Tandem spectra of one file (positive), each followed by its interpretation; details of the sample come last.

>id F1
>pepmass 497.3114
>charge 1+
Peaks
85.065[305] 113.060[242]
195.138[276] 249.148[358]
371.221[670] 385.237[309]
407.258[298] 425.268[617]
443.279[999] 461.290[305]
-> Composition C27H45O8+; not identified further. Likely class: Steroids and steroid derivatives. Estimated probability 1.00. It comes off at 239 s.
Fragment ions: 461.290: C27H41O6+ (2 H2O lost) | 443.279: C27H39O5+ (3 H2O lost) | 425.268: C27H37O4+ (H8O4 lost) | 407.258: C27H35O3+ (H10O5 lost) | 385.237: C24H33O4+ | 249.148: C15H21O3+ | 195.138: C12H19O2+ | 113.060: C6H9O2+ | 85.065: C5H9O+

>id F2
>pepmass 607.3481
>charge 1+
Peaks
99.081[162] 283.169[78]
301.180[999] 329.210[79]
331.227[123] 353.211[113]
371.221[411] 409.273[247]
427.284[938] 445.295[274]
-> Composition C33H51O10+; not identified further. Likely class: Steroids and steroid derivatives. Estimated probability 1.00. It comes off at 245 s.
Fragment ions: 445.295: C27H41O5+ | 427.284: C27H39O4+ | 409.273: C27H37O3+ | 371.221: C23H31O4+ | 353.211: C23H29O3+ | 331.227: C21H31O3+ | 329.210: C21H29O3+ | 301.180: C19H25O3+ | 283.169: C19H23O2+ | 99.081: C6H11O+

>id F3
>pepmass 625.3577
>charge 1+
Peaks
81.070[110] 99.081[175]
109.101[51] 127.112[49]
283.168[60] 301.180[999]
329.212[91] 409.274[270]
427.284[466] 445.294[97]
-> [M+H-H2O]+ of C33H54O12; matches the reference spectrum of C12(C)CCC3C(=CC(=O)C4CC(O)C(O)CC43C)C1(O)CCC2C(C)(O)C(O)CCC(C)(C)OC1OC(CO)C(O)C(O)C1O. No standard was run, so an isomer is possible. (Steroids and steroid derivatives). It comes off at 246 s.
Fragment ions: 445.294: C27H41O5+ | 427.284: C27H39O4+ | 329.212: C21H29O3+ | 301.180: C19H25O3+ | 283.168: C19H23O2+ | 127.112: C8H15O+ | 99.081: C6H11O+ | 81.070: C6H9+

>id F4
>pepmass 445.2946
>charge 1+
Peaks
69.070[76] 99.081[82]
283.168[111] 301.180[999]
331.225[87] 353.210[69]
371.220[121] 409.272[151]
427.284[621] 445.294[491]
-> Composition C27H41O5+; not identified further. Likely class: Steroids and steroid derivatives. Estimated probability 1.00. It comes off at 246 s.
Fragment ions: 445.294: C27H41O5+ precursor | 427.284: C27H39O4+ (H2O lost) | 301.180: C19H25O3+ | 99.081: C6H11O+ | 69.070: C5H9+

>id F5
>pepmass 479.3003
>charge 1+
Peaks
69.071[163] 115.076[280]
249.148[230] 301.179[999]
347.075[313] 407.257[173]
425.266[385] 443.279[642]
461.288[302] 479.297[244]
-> Composition C27H43O7+; not identified further. Likely class: Steroids and steroid derivatives. Estimated probability 1.00. It comes off at 240 s.
Fragment ions: 479.297: C27H43O7+ precursor | 461.288: C27H41O6+ (H2O lost) | 443.279: C27H39O5+ (2 H2O lost) | 407.257: C27H35O3+ (H8O4 lost) | 301.179: C19H25O3+ | 249.148: C15H21O3+ | 115.076: C6H11O2+ | 69.071: C5H9+

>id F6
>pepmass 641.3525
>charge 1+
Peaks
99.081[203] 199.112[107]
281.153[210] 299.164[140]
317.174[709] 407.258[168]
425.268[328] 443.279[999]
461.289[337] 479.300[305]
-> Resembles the [M+H-H2O]+ spectrum of a known compound (CC(C)(CCC(O)C(C)(O)C1CCC2(O)C3=CC(=O)C4CC(O)C(O)CC4(C)C3CCC12C)OC1OC(CO)C(O)C(O)C1O, m/z 625.3582); the precursor differs by +O. Ion formula C33H53O12+. The link is tentative. It comes off at 246 s.
Fragment ions: 479.300: C27H43O7+ | 461.289: C27H41O6+ | 443.279: C27H39O5+ | 317.174: C19H25O4+ | 299.164: C19H23O3+ | 281.153: C19H21O2+ | 199.112: C14H15O+ | 99.081: C6H11O+

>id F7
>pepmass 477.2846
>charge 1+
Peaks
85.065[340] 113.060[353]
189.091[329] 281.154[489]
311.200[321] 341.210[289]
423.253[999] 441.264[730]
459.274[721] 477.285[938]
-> Composition C27H41O7+; not identified further. Likely class: Steroids and steroid derivatives. Estimated probability 1.00. It comes off at 240 s.
Fragment ions: 477.285: C27H41O7+ precursor | 459.274: C27H39O6+ (H2O lost) | 441.264: C27H37O5+ (2 H2O lost) | 423.253: C27H35O4+ (3 H2O lost) | 341.210: C22H29O3+ | 311.200: C21H27O2+ | 189.091: C12H13O2+ | 113.060: C6H9O2+ | 85.065: C5H9O+

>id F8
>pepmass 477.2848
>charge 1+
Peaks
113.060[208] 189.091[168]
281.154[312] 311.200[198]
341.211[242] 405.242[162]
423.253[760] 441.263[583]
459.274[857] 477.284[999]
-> Composition C27H41O7+; not identified further. Likely class: Steroids and steroid derivatives. Estimated probability 1.00. It comes off at 239 s.
Fragment ions: 477.284: C27H41O7+ precursor | 459.274: C27H39O6+ (H2O lost) | 441.263: C27H37O5+ (2 H2O lost) | 423.253: C27H35O4+ (3 H2O lost) | 405.242: C27H33O3+ (H8O4 lost) | 341.211: C22H29O3+ | 311.200: C21H27O2+ | 189.091: C12H13O2+ | 113.060: C6H9O2+

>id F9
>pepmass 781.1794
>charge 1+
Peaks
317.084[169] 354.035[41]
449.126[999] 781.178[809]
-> C32H38NaO21+; most likely C32H38O21 as [M+Na]+. No structure assigned. Likely class: Flavonoids. Estimated probability 0.99. It comes off at 242 s.
Fragment ions: 781.178: C32H38NaO21+ precursor | 449.126: C16H26NaO13+ | 317.084: C11H18NaO9+

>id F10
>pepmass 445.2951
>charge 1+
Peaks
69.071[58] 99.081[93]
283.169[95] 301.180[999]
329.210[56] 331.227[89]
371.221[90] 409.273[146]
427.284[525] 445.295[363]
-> Composition C27H41O5+; not identified further. Estimated probability 1.00. It comes off at 245 s.
Fragment ions: 445.295: C27H41O5+ precursor | 427.284: C27H39O4+ (H2O lost) | 409.273: C27H37O3+ (2 H2O lost) | 371.221: C23H31O4+ (C4H10O lost) | 331.227: C21H31O3+ | 329.210: C21H29O3+ | 301.180: C19H25O3+ | 283.169: C19H23O2+ | 99.081: C6H11O+ | 69.071: C5H9+

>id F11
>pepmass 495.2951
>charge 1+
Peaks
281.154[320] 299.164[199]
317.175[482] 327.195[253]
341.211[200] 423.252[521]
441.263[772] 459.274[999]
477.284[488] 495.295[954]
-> Composition C27H43O8+; not identified further. Likely class: Steroids and steroid derivatives. Estimated probability 0.99. It comes off at 240 s.
Fragment ions: 495.295: C27H43O8+ precursor | 477.284: C27H41O7+ (H2O lost) | 459.274: C27H39O6+ (2 H2O lost) | 441.263: C27H37O5+ (3 H2O lost) | 423.252: C27H35O4+ (H8O4 lost) | 317.175: C19H25O4+

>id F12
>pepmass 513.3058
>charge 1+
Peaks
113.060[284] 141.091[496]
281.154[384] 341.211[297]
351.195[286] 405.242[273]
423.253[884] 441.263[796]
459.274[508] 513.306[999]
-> C27H45O9+; most likely C27H44O9 as [M+H]+. No structure assigned. Likely class: Steroids and steroid derivatives. Estimated probability 0.98. It comes off at 239 s.
Fragment ions: 513.306: C27H45O9+ precursor | 459.274: C27H39O6+ (3 H2O lost) | 441.263: C27H37O5+ (H8O4 lost) | 423.253: C27H35O4+ (H10O5 lost) | 281.154: C19H21O2+ | 141.091: C8H13O2+ | 113.060: C6H9O2+

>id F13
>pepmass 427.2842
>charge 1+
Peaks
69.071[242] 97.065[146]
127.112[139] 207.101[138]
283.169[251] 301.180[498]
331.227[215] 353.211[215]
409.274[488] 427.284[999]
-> Composition C27H39O4+; not identified further. Likely class: Steroids and steroid derivatives. Estimated probability 0.99. It comes off at 245 s.
Fragment ions: 427.284: C27H39O4+ precursor | 409.274: C27H37O3+ (H2O lost) | 353.211: C23H29O3+ (C4H10O lost) | 331.227: C21H31O3+ (C6H8O lost) | 301.180: C19H25O3+ | 283.169: C19H23O2+ | 207.101: C12H15O3+ | 127.112: C8H15O+ | 97.065: C6H9O+ | 69.071: C5H9+

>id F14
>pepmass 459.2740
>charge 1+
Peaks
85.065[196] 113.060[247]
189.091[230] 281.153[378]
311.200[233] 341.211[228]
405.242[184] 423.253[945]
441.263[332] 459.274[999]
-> Composition C27H39O6+; not identified further. Estimated probability 1.00. It comes off at 240 s.
Fragment ions: 459.274: C27H39O6+ precursor | 441.263: C27H37O5+ (H2O lost) | 423.253: C27H35O4+ (2 H2O lost) | 405.242: C27H33O3+ (3 H2O lost) | 341.211: C22H29O3+ | 311.200: C21H27O2+ | 281.153: C19H21O2+ | 189.091: C12H13O2+ | 113.060: C6H9O2+ | 85.065: C5H9O+

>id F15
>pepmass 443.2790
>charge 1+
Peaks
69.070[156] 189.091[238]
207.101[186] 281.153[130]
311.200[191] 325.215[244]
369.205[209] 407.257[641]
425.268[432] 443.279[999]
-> Composition C27H39O5+; not identified further. Estimated probability 1.00. It comes off at 241 s.
Fragment ions: 443.279: C27H39O5+ precursor | 425.268: C27H37O4+ (H2O lost) | 407.257: C27H35O3+ (2 H2O lost) | 369.205: C23H29O4+ (C4H10O lost) | 325.215: C22H29O2+ | 311.200: C21H27O2+ | 281.153: C19H21O2+ | 207.101: C12H15O3+ | 189.091: C12H13O2+ | 69.070: C5H9+

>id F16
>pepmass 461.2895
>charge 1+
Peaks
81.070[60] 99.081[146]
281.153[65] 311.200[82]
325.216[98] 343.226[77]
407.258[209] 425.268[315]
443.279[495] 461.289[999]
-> Composition C27H41O6+; not identified further. Likely class: Steroids and steroid derivatives. Estimated probability 1.00. It comes off at 246 s.
Fragment ions: 461.289: C27H41O6+ precursor | 443.279: C27H39O5+ (H2O lost) | 425.268: C27H37O4+ (2 H2O lost) | 407.258: C27H35O3+ (3 H2O lost) | 343.226: C22H31O3+ | 325.216: C22H29O2+ | 311.200: C21H27O2+ | 99.081: C6H11O+ | 81.070: C6H9+

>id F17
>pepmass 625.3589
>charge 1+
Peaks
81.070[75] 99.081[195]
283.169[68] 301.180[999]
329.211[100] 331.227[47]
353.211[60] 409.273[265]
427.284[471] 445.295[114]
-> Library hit: CC(C)(CCC(O)C(C)(O)C1CCC2(O)C3=CC(=O)C4CC(O)C(O)CC4(C)C3CCC12C)OC1OC(CO)C(O)C(O)C1O; C33H54O12; [M+H-H2O]+. A positional isomer or stereoisomer could give the same spectrum. Belongs to Lipids and lipid-like molecules / Steroids and steroid derivatives. It comes off at 245 s.
Fragment ions: 445.295: C27H41O5+ | 427.284: C27H39O4+ | 329.211: C21H29O3+ | 301.180: C19H25O3+ | 283.169: C19H23O2+ | 99.081: C6H11O+ | 81.070: C6H9+

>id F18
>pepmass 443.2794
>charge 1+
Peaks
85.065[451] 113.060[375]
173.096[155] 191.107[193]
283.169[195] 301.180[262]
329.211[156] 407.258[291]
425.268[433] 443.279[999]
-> Composition C27H39O5+; not identified further. Likely class: Steroids and steroid derivatives. Estimated probability 1.00. It comes off at 238 s.
Fragment ions: 443.279: C27H39O5+ precursor | 425.268: C27H37O4+ (H2O lost) | 407.258: C27H35O3+ (2 H2O lost) | 329.211: C21H29O3+ | 301.180: C19H25O3+ | 283.169: C19H23O2+ | 191.107: C12H15O2+ | 173.096: C12H13O+ | 113.060: C6H9O2+ | 85.065: C5H9O+

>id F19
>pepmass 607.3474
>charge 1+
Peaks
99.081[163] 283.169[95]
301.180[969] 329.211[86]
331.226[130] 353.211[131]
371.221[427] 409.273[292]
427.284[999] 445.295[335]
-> Composition C33H51O10+; not identified further. Likely class: Steroids and steroid derivatives. Estimated probability 1.00. It comes off at 246 s.
Fragment ions: 445.295: C27H41O5+ | 427.284: C27H39O4+ | 409.273: C27H37O3+ | 371.221: C23H31O4+ | 353.211: C23H29O3+ | 331.226: C21H31O3+ | 329.211: C21H29O3+ | 301.180: C19H25O3+ | 283.169: C19H23O2+ | 99.081: C6H11O+

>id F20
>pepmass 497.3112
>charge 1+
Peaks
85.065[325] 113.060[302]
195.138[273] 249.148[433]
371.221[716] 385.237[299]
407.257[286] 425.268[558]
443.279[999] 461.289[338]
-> Composition C27H45O8+; not identified further. Estimated probability 1.00. It comes off at 237 s.
Fragment ions: 461.289: C27H41O6+ (2 H2O lost) | 443.279: C27H39O5+ (3 H2O lost) | 425.268: C27H37O4+ (H8O4 lost) | 407.257: C27H35O3+ (H10O5 lost) | 385.237: C24H33O4+ | 249.148: C15H21O3+ | 195.138: C12H19O2+ | 113.060: C6H9O2+ | 85.065: C5H9O+

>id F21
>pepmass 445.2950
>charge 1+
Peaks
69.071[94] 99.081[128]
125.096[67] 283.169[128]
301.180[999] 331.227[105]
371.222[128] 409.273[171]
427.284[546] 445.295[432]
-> Composition C27H41O5+; not identified further. Likely class: Steroids and steroid derivatives. Estimated probability 1.00. It comes off at 244 s.
Fragment ions: 445.295: C27H41O5+ precursor | 427.284: C27H39O4+ (H2O lost) | 409.273: C27H37O3+ (2 H2O lost) | 371.222: C23H31O4+ (C4H10O lost) | 331.227: C21H31O3+ | 301.180: C19H25O3+ | 283.169: C19H23O2+ | 125.096: C8H13O+ | 99.081: C6H11O+ | 69.071: C5H9+

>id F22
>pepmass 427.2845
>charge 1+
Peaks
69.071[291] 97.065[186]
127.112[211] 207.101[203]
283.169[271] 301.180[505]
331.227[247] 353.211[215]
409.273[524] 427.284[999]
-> Composition C27H39O4+; not identified further. Likely class: Steroids and steroid derivatives. May be an in-source fragment. Estimated probability 0.99. It comes off at 244 s.
Fragment ions: 427.284: C27H39O4+ precursor | 409.273: C27H37O3+ (H2O lost) | 353.211: C23H29O3+ (C4H10O lost) | 331.227: C21H31O3+ (C6H8O lost) | 301.180: C19H25O3+ | 283.169: C19H23O2+ | 207.101: C12H15O3+ | 127.112: C8H15O+ | 97.065: C6H9O+ | 69.071: C5H9+

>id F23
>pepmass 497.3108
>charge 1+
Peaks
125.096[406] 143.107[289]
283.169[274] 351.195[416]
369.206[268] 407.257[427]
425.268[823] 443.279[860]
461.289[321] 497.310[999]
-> C27H45O8+; most likely C27H44O8 as [M+H]+. No structure assigned. Likely class: Steroids and steroid derivatives. Estimated probability 0.87. It comes off at 240 s.
Ranked candidates for C27H44O8 [M+H]+: Turkesterone, CC(C)(O)CCC(O)C(C)(O)C1CCC2(O)C3=CC(=O)C4CC(O)C(O)CC4(C)C3C(O)CC12C: 10% | CC(C)(O)CCC(O)C(C)(O)C1CCC2(O)C3=CC(=O)C4(O)CC(O)C(O)CC4(C)C3CCC12C: 6% | other: 84%
Fragment ions: 497.310: C27H45O8+ precursor | 461.289: C27H41O6+ (2 H2O lost) | 443.279: C27H39O5+ (3 H2O lost) | 425.268: C27H37O4+ (H8O4 lost) | 407.257: C27H35O3+ (H10O5 lost) | 143.107: C8H15O2+ | 125.096: C8H13O+

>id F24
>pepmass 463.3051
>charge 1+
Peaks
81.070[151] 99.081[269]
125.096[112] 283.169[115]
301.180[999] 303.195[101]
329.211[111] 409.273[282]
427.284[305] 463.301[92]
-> Composition C27H43O6+; not identified further. Likely class: Steroids and steroid derivatives. Estimated probability 1.00. It comes off at 246 s.
Fragment ions: 463.301: C27H43O6+ precursor | 427.284: C27H39O4+ (2 H2O lost) | 409.273: C27H37O3+ (3 H2O lost) | 329.211: C21H29O3+ | 303.195: C19H27O3+ | 301.180: C19H25O3+ | 125.096: C8H13O+ | 99.081: C6H11O+ | 81.070: C6H9+

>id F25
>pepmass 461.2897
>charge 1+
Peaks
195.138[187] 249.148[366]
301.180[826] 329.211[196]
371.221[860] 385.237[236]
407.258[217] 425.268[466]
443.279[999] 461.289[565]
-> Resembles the [M+H-2H2O]+ spectrum of Ecdysterone (CC(C)(O)CCC(O)C(C)(O)C1CCC2(O)C3=CC(=O)C4CC(O)C(O)CC4(C)C3CCC12C, m/z 445.2949); the precursor differs by +O. Ion formula C27H41O6+. The link is tentative. May be an in-source fragment of F20. It comes off at 239 s.
Fragment ions: 461.289: C27H41O6+ precursor | 443.279: C27H39O5+ (H2O lost) | 425.268: C27H37O4+ (2 H2O lost) | 407.258: C27H35O3+ (3 H2O lost) | 371.221: C23H31O4+ (C4H10O2 lost) | 329.211: C21H29O3+ | 301.180: C19H25O3+ | 249.148: C15H21O3+ | 195.138: C12H19O2+

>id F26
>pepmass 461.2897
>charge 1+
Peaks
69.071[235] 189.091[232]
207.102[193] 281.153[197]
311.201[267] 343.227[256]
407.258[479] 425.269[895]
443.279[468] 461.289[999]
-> Composition C27H41O6+; not identified further. Estimated probability 1.00. It comes off at 244 s.
Fragment ions: 461.289: C27H41O6+ precursor | 443.279: C27H39O5+ (H2O lost) | 425.269: C27H37O4+ (2 H2O lost) | 407.258: C27H35O3+ (3 H2O lost) | 343.227: C22H31O3+ | 311.201: C21H27O2+ | 207.102: C12H15O3+ | 189.091: C12H13O2+ | 69.071: C5H9+

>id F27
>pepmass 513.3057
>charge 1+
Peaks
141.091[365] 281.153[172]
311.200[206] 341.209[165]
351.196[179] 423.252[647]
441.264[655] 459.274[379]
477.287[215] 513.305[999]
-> C27H45O9+; most likely C27H44O9 as [M+H]+. No structure assigned. Likely class: Steroids and steroid derivatives. Estimated probability 0.98. It comes off at 241 s.
Fragment ions: 513.305: C27H45O9+ precursor | 477.287: C27H41O7+ (2 H2O lost) | 459.274: C27H39O6+ (3 H2O lost) | 441.264: C27H37O5+ (H8O4 lost) | 423.252: C27H35O4+ (H10O5 lost) | 281.153: C19H21O2+ | 141.091: C8H13O2+

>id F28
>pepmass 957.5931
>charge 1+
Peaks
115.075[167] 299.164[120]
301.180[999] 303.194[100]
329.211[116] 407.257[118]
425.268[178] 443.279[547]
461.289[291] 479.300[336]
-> Composition C54H85O14+; not identified further. Likely class: Steroids and steroid derivatives. Estimated probability 0.99. It comes off at 239 s.
Fragment ions: 479.300: C27H43O7+ | 461.289: C27H41O6+ | 443.279: C27H39O5+ | 425.268: C27H37O4+ | 407.257: C27H35O3+ | 329.211: C21H29O3+ | 303.194: C19H27O3+ | 301.180: C19H25O3+ | 299.164: C19H23O3+ | 115.075: C6H11O2+

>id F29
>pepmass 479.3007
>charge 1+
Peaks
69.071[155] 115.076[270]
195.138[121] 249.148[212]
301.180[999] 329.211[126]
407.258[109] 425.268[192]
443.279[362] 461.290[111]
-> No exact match. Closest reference: a known compound, CC(CC(O)C(C)(O)C1CCC2(O)C3=CC(=O)C4CC(O)C(O)CC4(C)C3CCC12C)C(C)(O)CO ([M+H-H2O]+ 493.3160), shifted by -14.0157 (-CH2). That gives C27H43O7+. Treat the relationship as a lead only. It comes off at 238 s.
Fragment ions: 461.290: C27H41O6+ (H2O lost) | 443.279: C27H39O5+ (2 H2O lost) | 425.268: C27H37O4+ (3 H2O lost) | 407.258: C27H35O3+ (H8O4 lost) | 329.211: C21H29O3+ | 301.180: C19H25O3+ | 115.076: C6H11O2+ | 69.071: C5H9+

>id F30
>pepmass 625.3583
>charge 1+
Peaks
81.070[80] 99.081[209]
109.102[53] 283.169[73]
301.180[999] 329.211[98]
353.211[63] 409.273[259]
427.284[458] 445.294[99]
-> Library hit: C1C(O)C(O)CC2C(=O)C=C3C(CCC4(C)C(C(C)(O)C(O)CCC(C)(C)OC5OC(CO)C(O)C(O)C5O)CCC34O)C12C; C33H54O12; [M+H-H2O]+. Stereochemistry is not determined. It comes off at 244 s.
Fragment ions: 445.294: C27H41O5+ | 427.284: C27H39O4+ | 329.211: C21H29O3+ | 301.180: C19H25O3+ | 283.169: C19H23O2+ | 99.081: C6H11O+ | 81.070: C6H9+

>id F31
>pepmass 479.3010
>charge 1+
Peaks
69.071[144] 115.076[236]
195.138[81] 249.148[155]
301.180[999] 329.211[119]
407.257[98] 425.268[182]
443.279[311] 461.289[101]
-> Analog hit: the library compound | CC(CC(O)C(C)(O)C1CCC2(O)C3=CC(=O)C4CC(O)C(O)CC4(C)C3CCC12C)C(C)(O)CO | [M+H-H2O]+ | delta -14.0157 | -CH2. That gives C27H43O7+. Treat the relationship as a lead only. It comes off at 238 s.
Fragment ions: 461.289: C27H41O6+ (H2O lost) | 443.279: C27H39O5+ (2 H2O lost) | 425.268: C27H37O4+ (3 H2O lost) | 407.257: C27H35O3+ (H8O4 lost) | 329.211: C21H29O3+ | 301.180: C19H25O3+ | 115.076: C6H11O2+ | 69.071: C5H9+

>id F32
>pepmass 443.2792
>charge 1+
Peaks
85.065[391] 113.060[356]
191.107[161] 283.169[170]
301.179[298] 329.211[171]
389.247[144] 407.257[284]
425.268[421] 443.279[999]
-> Composition C27H39O5+; not identified further. Likely class: Steroids and steroid derivatives. Estimated probability 1.00. It comes off at 239 s.
Fragment ions: 443.279: C27H39O5+ precursor | 425.268: C27H37O4+ (H2O lost) | 407.257: C27H35O3+ (2 H2O lost) | 389.247: C27H33O2+ (3 H2O lost) | 329.211: C21H29O3+ | 301.179: C19H25O3+ | 283.169: C19H23O2+ | 191.107: C12H15O2+ | 113.060: C6H9O2+ | 85.065: C5H9O+

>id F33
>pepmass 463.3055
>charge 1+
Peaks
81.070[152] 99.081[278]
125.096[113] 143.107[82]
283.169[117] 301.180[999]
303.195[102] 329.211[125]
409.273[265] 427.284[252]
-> Composition C27H43O6+; not identified further. Likely class: Steroids and steroid derivatives. Estimated probability 1.00. It comes off at 245 s.
Fragment ions: 427.284: C27H39O4+ (2 H2O lost) | 409.273: C27H37O3+ (3 H2O lost) | 329.211: C21H29O3+ | 303.195: C19H27O3+ | 301.180: C19H25O3+ | 143.107: C8H15O2+ | 125.096: C8H13O+ | 99.081: C6H11O+ | 81.070: C6H9+

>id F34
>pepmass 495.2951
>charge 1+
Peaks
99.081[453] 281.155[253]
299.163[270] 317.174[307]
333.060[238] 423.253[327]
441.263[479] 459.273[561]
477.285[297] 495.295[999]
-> Composition C27H43O8+; not identified further. Estimated probability 0.99. It comes off at 242 s.
Fragment ions: 495.295: C27H43O8+ precursor | 477.285: C27H41O7+ (H2O lost) | 459.273: C27H39O6+ (2 H2O lost) | 441.263: C27H37O5+ (3 H2O lost) | 423.253: C27H35O4+ (H8O4 lost) | 317.174: C19H25O4+ | 99.081: C6H11O+

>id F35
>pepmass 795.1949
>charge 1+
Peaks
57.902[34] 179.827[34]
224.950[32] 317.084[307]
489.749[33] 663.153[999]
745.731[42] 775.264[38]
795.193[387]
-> Composition C33H40NaO21+; not identified further. Likely class: Flavonoids. Estimated probability 0.93. It comes off at 243 s.
Fragment ions: 795.193: C33H40NaO21+ precursor | 663.153: C28H32NaO17+ | 317.084: C11H18NaO9+

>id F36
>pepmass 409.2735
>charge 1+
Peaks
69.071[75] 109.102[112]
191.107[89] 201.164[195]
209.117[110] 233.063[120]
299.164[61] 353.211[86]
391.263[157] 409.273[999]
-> Composition C27H37O3+; not identified further. Estimated probability 0.99. It comes off at 246 s.
Fragment ions: 409.273: C27H37O3+ precursor | 391.263: C27H35O2+ (H2O lost) | 353.211: C23H29O3+ (C4H8 lost) | 299.164: C19H23O3+ | 209.117: C12H17O3+ | 201.164: C15H21+ | 191.107: C12H15O2+ | 109.102: C8H13+ | 69.071: C5H9+

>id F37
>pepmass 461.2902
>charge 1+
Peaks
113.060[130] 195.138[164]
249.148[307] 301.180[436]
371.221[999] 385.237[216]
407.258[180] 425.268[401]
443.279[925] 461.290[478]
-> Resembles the [M+H-2H2O]+ spectrum of Ecdysterone (CC(C)(O)CCC(O)C(C)(O)C1CCC2(O)C3=CC(=O)C4CC(O)C(O)CC4(C)C3CCC12C, m/z 445.2949); the precursor differs by +O. That gives C27H41O6+. Treat the relationship as a lead only. It comes off at 237 s.
Fragment ions: 461.290: C27H41O6+ precursor | 443.279: C27H39O5+ (H2O lost) | 425.268: C27H37O4+ (2 H2O lost) | 407.258: C27H35O3+ (3 H2O lost) | 371.221: C23H31O4+ (C4H10O2 lost) | 301.180: C19H25O3+ | 249.148: C15H21O3+ | 195.138: C12H19O2+ | 113.060: C6H9O2+

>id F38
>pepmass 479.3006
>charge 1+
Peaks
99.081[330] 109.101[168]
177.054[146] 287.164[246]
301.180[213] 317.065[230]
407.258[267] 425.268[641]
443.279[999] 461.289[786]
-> Composition C27H43O7+; not identified further. Likely class: Steroids and steroid derivatives. Estimated probability 0.99. It comes off at 236 s.
Fragment ions: 461.289: C27H41O6+ (H2O lost) | 443.279: C27H39O5+ (2 H2O lost) | 425.268: C27H37O4+ (3 H2O lost) | 407.258: C27H35O3+ (H8O4 lost) | 301.180: C19H25O3+ | 287.164: C18H23O3+ | 177.054: C10H9O3+ | 109.101: C8H13+ | 99.081: C6H11O+

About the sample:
Organism: Atriplex canescens
Instrument: Orbitrap Fusion
Study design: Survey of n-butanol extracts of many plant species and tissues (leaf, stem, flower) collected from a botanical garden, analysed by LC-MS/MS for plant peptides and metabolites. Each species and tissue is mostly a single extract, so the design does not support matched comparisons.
Material: leaf
Setting: botanical garden, adult live plants
Project: UM Matthaei botanical garden & Herbarium
Tags: Plant peptides
MassIVE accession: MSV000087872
